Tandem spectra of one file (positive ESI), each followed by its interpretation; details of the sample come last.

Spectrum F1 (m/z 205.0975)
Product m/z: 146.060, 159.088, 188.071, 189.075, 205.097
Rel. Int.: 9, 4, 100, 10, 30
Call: Composition C11H13N2O2+; not identified further. (p = 1.00). RT 1.0 min.
Annotated peaks: 146.060 C9H8NO+ loss of C2H5NO; 188.071 C11H10NO2+ loss of NH3; 205.097 C11H13N2O2+ (precursor)

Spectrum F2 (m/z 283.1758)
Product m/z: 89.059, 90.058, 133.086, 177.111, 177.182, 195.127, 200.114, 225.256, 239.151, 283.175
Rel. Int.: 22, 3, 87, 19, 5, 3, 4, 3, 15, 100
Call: C12H26O7, [M+H]+: Hexaethylene glycol or an isomer (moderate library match). OCCOCCOCCOCCOCCOCCO. RT 2.2 min.
Annotated peaks: 89.059 C4H9O2+; 133.086 C6H13O3+; 177.111 C8H17O4+; 239.151 C10H23O6+ loss of C2H4O; 283.175 C12H27O7+ (precursor)

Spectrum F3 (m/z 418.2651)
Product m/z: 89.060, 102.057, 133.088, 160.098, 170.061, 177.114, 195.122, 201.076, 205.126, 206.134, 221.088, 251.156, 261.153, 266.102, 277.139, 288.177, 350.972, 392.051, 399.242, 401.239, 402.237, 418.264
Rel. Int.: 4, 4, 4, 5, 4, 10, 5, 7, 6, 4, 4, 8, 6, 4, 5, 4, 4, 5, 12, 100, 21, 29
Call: Composition C17H40NO10+; not identified further. Class: Glycerolipids. (p = 0.92). RT 2.4 min.
Annotated peaks: 160.098 C7H14NO3+; 170.061 C11H8NO+; 195.122 C8H19O5+; 201.076 C9H13O5+; 288.177 C14H26NO5+; 401.239 C17H37O10+ loss of NH3; 402.237 C16H36NO10+ loss of CH4; 418.264 C17H40NO10+ (precursor)

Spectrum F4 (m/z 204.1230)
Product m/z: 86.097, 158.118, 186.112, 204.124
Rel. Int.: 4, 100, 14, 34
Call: Composition C9H18NO4+; not identified further. (p = 0.92). RT 2.6 min.
Annotated peaks: 86.097 C5H12N+; 158.118 C8H16NO2+ loss of CH2O2; 186.112 C9H16NO3+ loss of H2O; 204.124 C9H18NO4+ (precursor)

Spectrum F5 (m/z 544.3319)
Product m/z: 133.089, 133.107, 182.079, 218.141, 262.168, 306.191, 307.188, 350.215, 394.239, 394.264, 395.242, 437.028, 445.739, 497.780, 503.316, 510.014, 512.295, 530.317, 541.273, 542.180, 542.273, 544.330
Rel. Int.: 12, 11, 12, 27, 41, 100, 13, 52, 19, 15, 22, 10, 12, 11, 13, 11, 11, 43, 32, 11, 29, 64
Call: Composition C24H50NO12+; not identified further. This ion alone may not settle the call. (p = 0.91). RT 2.8 min.
Annotated peaks: 182.079 C9H12NO3+; 218.141 C10H20NO4+; 306.191 C14H28NO6+; 350.215 C16H32NO7+; 394.239 C18H36NO8+; 395.242 C22H35O6+; 530.317 C23H48NO12+ loss of CH2; 544.330 C24H50NO12+ (precursor)

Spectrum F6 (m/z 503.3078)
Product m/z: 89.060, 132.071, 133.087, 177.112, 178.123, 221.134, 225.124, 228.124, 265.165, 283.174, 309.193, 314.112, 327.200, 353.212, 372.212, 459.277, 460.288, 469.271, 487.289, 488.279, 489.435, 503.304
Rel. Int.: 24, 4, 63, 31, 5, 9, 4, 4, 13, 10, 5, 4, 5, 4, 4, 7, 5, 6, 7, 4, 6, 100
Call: Composition C22H47O12+; not identified further. Class: Organooxygen compounds. (p = 0.98). RT 2.8 min.
Annotated peaks: 89.060 C4H9O2+; 133.087 C6H13O3+; 177.112 C8H17O4+; 221.134 C17H17+; 265.165 C12H25O6+; 283.174 C12H27O7+; 309.193 C14H29O7+; 327.200 C14H31O8+; 353.212 C16H33O8+; 459.277 C20H43O11+ loss of C2H4O; 503.304 C22H47O12+ (precursor)

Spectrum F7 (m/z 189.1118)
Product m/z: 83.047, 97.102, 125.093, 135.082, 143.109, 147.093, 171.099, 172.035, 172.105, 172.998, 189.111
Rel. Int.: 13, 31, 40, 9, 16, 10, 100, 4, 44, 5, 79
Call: Level 2: Azelaic acid | C9H16O4 | [M+H]+ | O=C(O)CCCCCCCC(=O)O Shorthand FA 9:1;O2. RT 3.1 min.
Annotated peaks: 83.047 C5H7O+; 97.102 C7H13+ loss of C2H4O4; 135.082 C9H11O+ loss of 3 H2O; 171.099 C9H15O3+ loss of H2O; 189.111 C9H17O4+ (precursor)

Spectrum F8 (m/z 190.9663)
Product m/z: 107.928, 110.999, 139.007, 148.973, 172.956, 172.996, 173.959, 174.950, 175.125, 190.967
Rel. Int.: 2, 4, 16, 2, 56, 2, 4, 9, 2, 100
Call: C7H5Cl2O2+; most likely C7H4Cl2O2 as [M+H]+. No structure assigned. (p = 0.98). RT 4.0 min.
Structure candidates for C7H4Cl2O2 [M+H]+, most likely first: 0.31 2,4-Dichlorobenzoic acid, O=C(O)c1ccc(Cl)cc1Cl; 0.12 2,6-dichlorobenzoic acid, O=C(O)c1c(Cl)cccc1Cl; 0.05 2,5-dichlorobenzoic acid, O=C(O)c1cc(Cl)ccc1Cl; 0.52 something else
Annotated peaks: 110.999 C6H4Cl+ loss of CHClO2; 172.956 C7H3Cl2O+ loss of H2O; 190.967 C7H5Cl2O2+ (precursor)

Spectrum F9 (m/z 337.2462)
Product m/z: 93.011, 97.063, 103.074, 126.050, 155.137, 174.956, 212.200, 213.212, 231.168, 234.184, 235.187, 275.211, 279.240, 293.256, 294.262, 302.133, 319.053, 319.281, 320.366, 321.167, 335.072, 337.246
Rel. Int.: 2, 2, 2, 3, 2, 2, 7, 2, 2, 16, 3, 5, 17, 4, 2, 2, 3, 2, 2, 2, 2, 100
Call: Composition C17H34N2NaO3+; not identified further. This ion alone may not settle the call. (p = 0.96). RT 4.0 min.
Annotated peaks: 103.074 C5H11O2+; 212.200 C13H26NO+; 231.168 C11H23N2O3+; 293.256 C16H34N2NaO+ loss of CO2; 337.246 C17H34N2NaO3+ (precursor)

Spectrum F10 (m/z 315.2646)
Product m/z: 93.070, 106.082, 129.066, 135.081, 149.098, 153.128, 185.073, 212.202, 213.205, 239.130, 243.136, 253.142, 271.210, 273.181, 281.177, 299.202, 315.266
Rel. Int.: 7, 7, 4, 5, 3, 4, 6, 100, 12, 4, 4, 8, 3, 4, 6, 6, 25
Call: Composition C17H35N2O3+; not identified further. (p = 0.97). RT 4.1 min.
Structure candidates for C17H34N2O3 [M+H]+, most likely first: 0.18 2-[3-(decanoylamino)propyl-dimethylazaniumyl]acetate, CCCCCCCCCC(=O)NCCC[N+](C)(C)CC(=O)[O-]; 0.82 something else
Annotated peaks: 93.070 C7H9+; 135.081 C9H11O+; 153.128 C10H17O+; 212.202 C13H26NO+; 315.266 C17H35N2O3+ (precursor)

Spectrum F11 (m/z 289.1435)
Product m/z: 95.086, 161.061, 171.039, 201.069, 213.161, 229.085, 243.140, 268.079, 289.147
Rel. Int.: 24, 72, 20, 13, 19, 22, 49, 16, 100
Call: Tentative composition C17H21O4+. (p = 0.86). RT 4.1 min.
Annotated peaks: 95.086 C7H11+; 161.061 C10H9O2+; 201.069 C16H9+ loss of CH12O4; 229.085 C14H13O3+ loss of C3H8O; 243.140 C16H19O2+ loss of CH2O2

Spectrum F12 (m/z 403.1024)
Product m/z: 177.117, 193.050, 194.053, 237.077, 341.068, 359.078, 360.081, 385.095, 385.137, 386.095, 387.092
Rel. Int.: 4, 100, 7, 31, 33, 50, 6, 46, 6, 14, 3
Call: Composition C20H19O9+; not identified further. (p = 0.99). RT 4.2 min.
Annotated peaks: 193.050 C10H9O4+; 237.077 C12H13O5+; 341.068 C18H13O7+ loss of C2H6O2; 359.078 C18H15O8+ loss of C2H4O; 385.095 C20H17O8+ loss of H2O

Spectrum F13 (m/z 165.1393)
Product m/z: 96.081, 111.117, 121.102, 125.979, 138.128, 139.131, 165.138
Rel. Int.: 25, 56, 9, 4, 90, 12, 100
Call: C10H17N2+; most likely C10H16N2 as [M+H]+. No structure assigned. (p = 0.94). RT 4.3 min.
Structure candidates for C10H16N2 [M+H]+, most likely first: 0.30 2,5-diisocyano-2,5-dimethylhexane, [C-]#[N+]C(C)(C)CCC(C)(C)[N+]#[C-]; 0.15 1,8-diisocyanooctane, [C-]#[N+]CCCCCCCC[N+]#[C-]; 0.11 2,2,5,5-tetramethylhexanedinitrile, CC(C)(C#N)CCC(C)(C)C#N; 0.05 2,5-diisocyano-2,4-dimethylhexane, [C-]#[N+]C(C)C(C)CC(C)(C)[N+]#[C-]; 0.39 something else
Annotated peaks: 96.081 C6H10N+ loss of C4H7N; 111.117 C8H15+ loss of C2H2N2; 121.102 C9H13+ loss of CH4N2; 138.128 C9H16N+ loss of HCN; 165.138 C10H17N2+ (precursor)

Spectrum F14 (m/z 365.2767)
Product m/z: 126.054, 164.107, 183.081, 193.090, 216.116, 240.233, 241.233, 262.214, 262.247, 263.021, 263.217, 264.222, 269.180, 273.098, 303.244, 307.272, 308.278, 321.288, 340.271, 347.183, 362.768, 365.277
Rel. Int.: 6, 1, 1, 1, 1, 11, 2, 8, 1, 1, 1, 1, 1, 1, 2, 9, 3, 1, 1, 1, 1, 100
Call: [M+Na]+ of C19H38N2O3: Lauramidopropyl betaine, CCCCCCCCCCCC(=O)NCCC[N+](C)(C)CC(=O)[O-], or an isomer much like it. (p = 0.92). RT 4.6 min.
Structure candidates for C19H38N2O3 [M+Na]+, most likely first: 0.92 Lauramidopropyl betaine, CCCCCCCCCCCC(=O)NCCC[N+](C)(C)CC(=O)[O-]; 0.08 something else
Annotated peaks: 164.107 C10H14NO+; 240.233 C15H30NO+; 321.288 C18H38N2NaO+ loss of CO2; 365.277 C19H38N2NaO3+ (precursor)

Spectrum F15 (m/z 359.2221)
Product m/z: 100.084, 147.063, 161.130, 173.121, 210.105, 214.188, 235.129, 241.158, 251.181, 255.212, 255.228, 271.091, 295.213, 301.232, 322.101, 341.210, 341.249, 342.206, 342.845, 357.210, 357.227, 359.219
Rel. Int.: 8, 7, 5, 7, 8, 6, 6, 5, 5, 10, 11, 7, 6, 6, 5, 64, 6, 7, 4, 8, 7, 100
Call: Composition C20H32NaO4+; not identified further. This ion alone may not settle the call. (p = 0.94). RT 5.5 min.
Annotated peaks: 235.129 C12H20NaO3+; 251.181 C19H23+; 255.212 C19H27+; 341.210 C20H30NaO3+ loss of H2O; 359.219 C20H32NaO4+ (precursor)

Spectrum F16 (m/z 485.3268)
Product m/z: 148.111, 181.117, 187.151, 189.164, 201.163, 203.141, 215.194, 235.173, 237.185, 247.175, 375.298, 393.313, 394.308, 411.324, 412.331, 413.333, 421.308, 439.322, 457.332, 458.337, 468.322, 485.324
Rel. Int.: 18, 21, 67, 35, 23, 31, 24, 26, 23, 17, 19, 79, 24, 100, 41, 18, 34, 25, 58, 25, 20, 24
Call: Composition C30H45O5+; not identified further. (p = 0.95). RT 5.5 min.
Annotated peaks: 189.164 C14H21+; 201.163 C15H21+; 203.141 C14H19O+; 237.185 C15H25O2+; 393.313 C28H41O+ loss of C2H4O4; 411.324 C28H43O2+ loss of C2H2O3; 421.308 C29H41O2+ loss of CH2O2 + H2O; 439.322 C29H43O3+ loss of CH2O2; 457.332 C29H45O4+ loss of CO; 485.324 C30H45O5+ (precursor)

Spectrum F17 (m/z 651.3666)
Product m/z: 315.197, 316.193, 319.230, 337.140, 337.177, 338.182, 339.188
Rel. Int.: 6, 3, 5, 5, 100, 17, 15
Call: Composition C40H52NaO6+; not identified further. (p = 0.98). RT 5.7 min.
Annotated peaks: 315.197 C20H27O3+

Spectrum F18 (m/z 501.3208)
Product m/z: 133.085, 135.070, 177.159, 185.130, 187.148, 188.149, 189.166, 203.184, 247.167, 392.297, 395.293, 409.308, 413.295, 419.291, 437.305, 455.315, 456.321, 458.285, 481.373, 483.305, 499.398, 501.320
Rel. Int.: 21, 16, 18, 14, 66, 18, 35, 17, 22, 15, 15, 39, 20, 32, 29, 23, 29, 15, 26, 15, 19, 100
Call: Composition C30H45O6+; not identified further. (p = 0.97). RT 5.9 min.
Annotated peaks: 187.148 C14H19+; 189.166 C14H21+; 247.167 C16H23O2+; 395.293 C27H39O2+; 409.308 C28H41O2+ loss of C2H4O4; 419.291 C29H39O2+ loss of CH6O4; 437.305 C29H41O3+ loss of CH2O2 + H2O; 455.315 C29H43O4+ loss of CH2O2; 483.305 C30H43O5+ loss of H2O; 501.320 C30H45O6+ (precursor)

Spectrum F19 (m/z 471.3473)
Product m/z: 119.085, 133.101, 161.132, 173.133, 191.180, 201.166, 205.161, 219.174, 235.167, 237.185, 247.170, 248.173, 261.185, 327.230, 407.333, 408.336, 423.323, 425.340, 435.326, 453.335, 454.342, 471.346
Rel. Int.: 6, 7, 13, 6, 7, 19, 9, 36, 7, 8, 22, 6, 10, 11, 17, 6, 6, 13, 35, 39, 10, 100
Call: Composition C30H47O4+; not identified further. Class: Prenol lipids. (p = 1.00). RT 6.1 min.
Annotated peaks: 119.085 C9H11+; 133.101 C10H13+; 161.132 C12H17+; 173.133 C13H17+; 191.180 C14H23+; 201.166 C15H21+; 219.174 C15H23O+; 235.167 C15H23O2+; 237.185 C15H25O2+; 247.170 C16H23O2+; 261.185 C17H25O2+; 327.230 C22H31O2+; 407.333 C29H43O+ loss of CH2O2 + H2O; 423.323 C29H43O2+ loss of CH4O2; 425.340 C29H45O2+ loss of CH2O2; 435.326 C30H43O2+ loss of 2 H2O; 453.335 C30H45O3+ loss of H2O; 471.346 C30H47O4+ (precursor)

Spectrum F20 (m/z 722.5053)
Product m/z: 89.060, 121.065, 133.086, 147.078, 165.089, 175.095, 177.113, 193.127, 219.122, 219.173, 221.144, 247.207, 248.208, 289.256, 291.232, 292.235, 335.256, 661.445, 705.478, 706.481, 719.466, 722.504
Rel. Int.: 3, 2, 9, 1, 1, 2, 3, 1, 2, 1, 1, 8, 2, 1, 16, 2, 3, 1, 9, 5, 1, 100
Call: Composition C37H72NO12+; not identified further. (p = 0.97). RT 6.5 min.
Annotated peaks: 89.060 C4H9O2+; 121.065 C8H9O+; 133.086 C6H13O3+; 147.078 C10H11O+; 175.095 C8H15O4+; 177.113 C8H17O4+; 219.122 C10H19O5+; 219.173 C15H23O+; 247.207 C17H27O+; 291.232 C19H31O2+; 335.256 C21H35O3+; 661.445 C35H65O11+ loss of C2H7NO; 705.478 C37H69O12+ loss of NH3; 706.481 C36H68NO12+ loss of CH4; 722.504 C37H72NO12+ (precursor)

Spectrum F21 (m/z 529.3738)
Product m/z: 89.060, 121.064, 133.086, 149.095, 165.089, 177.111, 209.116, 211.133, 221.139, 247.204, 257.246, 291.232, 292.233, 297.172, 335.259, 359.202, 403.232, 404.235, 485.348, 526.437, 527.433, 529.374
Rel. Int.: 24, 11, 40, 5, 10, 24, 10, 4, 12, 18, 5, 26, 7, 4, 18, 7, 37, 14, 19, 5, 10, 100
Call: C29H53O8+; most likely C29H52O8 as [M+H]+. No structure assigned. (p = 0.90). RT 6.5 min.
Structure candidates for C29H52O8 [M+H]+, most likely first: 0.09 CCCCCCC(C)(C)c1ccc(OCCOCCOCCOCCOCCOCCOCCO)cc1; 0.08 CCCCCCCCCc1ccc(OCCOCCOCCOCCOCCOCCOCCO)cc1; 0.83 something else
Annotated peaks: 121.064 C8H9O+; 149.095 C10H13O+; 165.089 C10H13O2+; 209.116 C12H17O3+; 211.133 C12H19O3+; 247.204 C17H27O+; 257.246 C16H33O2+; 291.232 C19H31O2+; 297.172 C16H25O5+; 335.259 C21H35O3+; 359.202 C18H31O7+; 403.232 C20H35O8+; 485.348 C27H49O7+ loss of C2H4O; 529.374 C29H53O8+ (precursor)

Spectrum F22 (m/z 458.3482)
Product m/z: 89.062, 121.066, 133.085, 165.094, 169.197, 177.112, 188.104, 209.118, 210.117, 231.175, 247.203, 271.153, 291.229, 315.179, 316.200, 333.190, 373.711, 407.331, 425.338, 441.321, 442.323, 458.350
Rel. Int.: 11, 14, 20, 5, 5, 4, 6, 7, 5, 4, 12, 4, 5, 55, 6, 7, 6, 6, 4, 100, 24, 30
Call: C25H48NO6+; most likely C25H44O6 as [M+NH4]+. No structure assigned. (p = 0.94). RT 6.5 min.
Structure candidates for C25H44O6 [M+NH4]+, most likely first: 0.50 CCCCCCC(C)(C)c1ccc(OCCOCCOCCOCCOCCO)cc1; 0.06 CCCCCCCCCc1ccc(OCCOCCOCCOCCOCCO)cc1; 0.04 CCC(C)CCC(CC)c1ccc(OCCOCCOCCOCCOCCO)cc1; 0.04 CCCCCC(C)(CC)c1ccc(OCCOCCOCCOCCOCCO)cc1; 0.36 something else
Annotated peaks: 121.066 C8H9O+; 169.197 C12H25+; 209.118 C12H17O3+; 231.175 C16H23O+; 247.203 C17H27O+; 271.153 C14H23O5+; 315.179 C16H27O6+; 441.321 C25H45O6+ loss of NH3; 458.350 C25H48NO6+ (precursor)

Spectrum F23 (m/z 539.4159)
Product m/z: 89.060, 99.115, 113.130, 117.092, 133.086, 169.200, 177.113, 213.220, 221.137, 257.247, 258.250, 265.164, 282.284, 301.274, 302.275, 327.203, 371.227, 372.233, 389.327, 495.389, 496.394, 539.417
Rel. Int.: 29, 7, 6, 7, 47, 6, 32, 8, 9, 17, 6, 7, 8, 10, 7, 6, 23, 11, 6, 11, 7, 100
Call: C28H59O9+; most likely C28H58O9 as [M+H]+. No structure assigned. Class: Organooxygen compounds. (p = 0.95). RT 6.7 min.
Structure candidates for C28H58O9 [M+H]+, most likely first: 0.50 Octaethylene glycol monododecyl ether, CCCCCCCCCCCCOCCOCCOCCOCCOCCOCCOCCOCCO; 0.50 something else
Annotated peaks: 89.060 C4H9O2+; 117.092 C6H13O2+; 133.086 C6H13O3+; 177.113 C8H17O4+; 213.220 C14H29O+; 221.137 C10H21O5+; 257.247 C16H33O2+; 265.164 C12H25O6+; 301.274 C18H37O3+; 327.203 C14H31O8+; 371.227 C16H35O9+; 389.327 C22H45O5+; 495.389 C26H55O8+ loss of C2H4O; 539.417 C28H59O9+ (precursor)

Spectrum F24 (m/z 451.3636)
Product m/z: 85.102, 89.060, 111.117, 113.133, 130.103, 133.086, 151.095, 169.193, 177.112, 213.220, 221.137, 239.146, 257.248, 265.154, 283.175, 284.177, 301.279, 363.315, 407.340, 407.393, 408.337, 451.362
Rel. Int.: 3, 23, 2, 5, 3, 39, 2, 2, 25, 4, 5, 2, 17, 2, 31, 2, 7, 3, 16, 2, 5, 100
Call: C24H51O7+; most likely C24H50O7 as [M+H]+. No structure assigned. (p = 0.96). RT 6.7 min.
Structure candidates for C24H50O7 [M+H]+, most likely first: 0.46 Hexaethylene glycol monododecyl ether, CCCCCCCCCCCCOCCOCCOCCOCCOCCOCCO; 0.54 something else
Annotated peaks: 85.102 C6H13+; 111.117 C8H15+; 113.133 C8H17+; 151.095 C6H15O4+; 169.193 C12H25+; 213.220 C14H29O+; 239.146 C10H23O6+; 257.248 C16H33O2+; 283.175 C12H27O7+; 407.340 C22H47O6+ loss of C2H4O; 451.362 C24H51O7+ (precursor)

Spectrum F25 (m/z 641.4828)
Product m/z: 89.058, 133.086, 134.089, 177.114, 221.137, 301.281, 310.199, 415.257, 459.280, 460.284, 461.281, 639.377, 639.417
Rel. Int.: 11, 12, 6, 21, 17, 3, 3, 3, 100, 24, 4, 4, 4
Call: C33H69O11+; most likely C33H68O11 as [M+H]+. No structure assigned. (p = 0.90). RT 6.9 min.
Structure candidates for C33H68O11 [M+H]+, most likely first: 0.23 CCCCCCCCCCCC(C)OCCOCCOCCOCCOCCOCCOCCOCCOCCOCCO; 0.04 C13-Alcohol-10-ethoxylate, CCCCCCCCCCCCCOCCOCCOCCOCCOCCOCCOCCOCCOCCOCCO; 0.73 something else
Annotated peaks: 89.058 C4H9O2+; 133.086 C6H13O3+; 177.114 C8H17O4+; 221.137 C10H21O5+; 459.280 C20H43O11+

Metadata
Organism: Homo sapiens
Mass spectrometer: maXis
Study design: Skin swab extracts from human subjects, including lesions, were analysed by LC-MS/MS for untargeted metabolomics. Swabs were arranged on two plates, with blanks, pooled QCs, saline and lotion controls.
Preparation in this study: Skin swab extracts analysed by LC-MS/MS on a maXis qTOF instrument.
Material: skin swab extract
Study: skin swabs
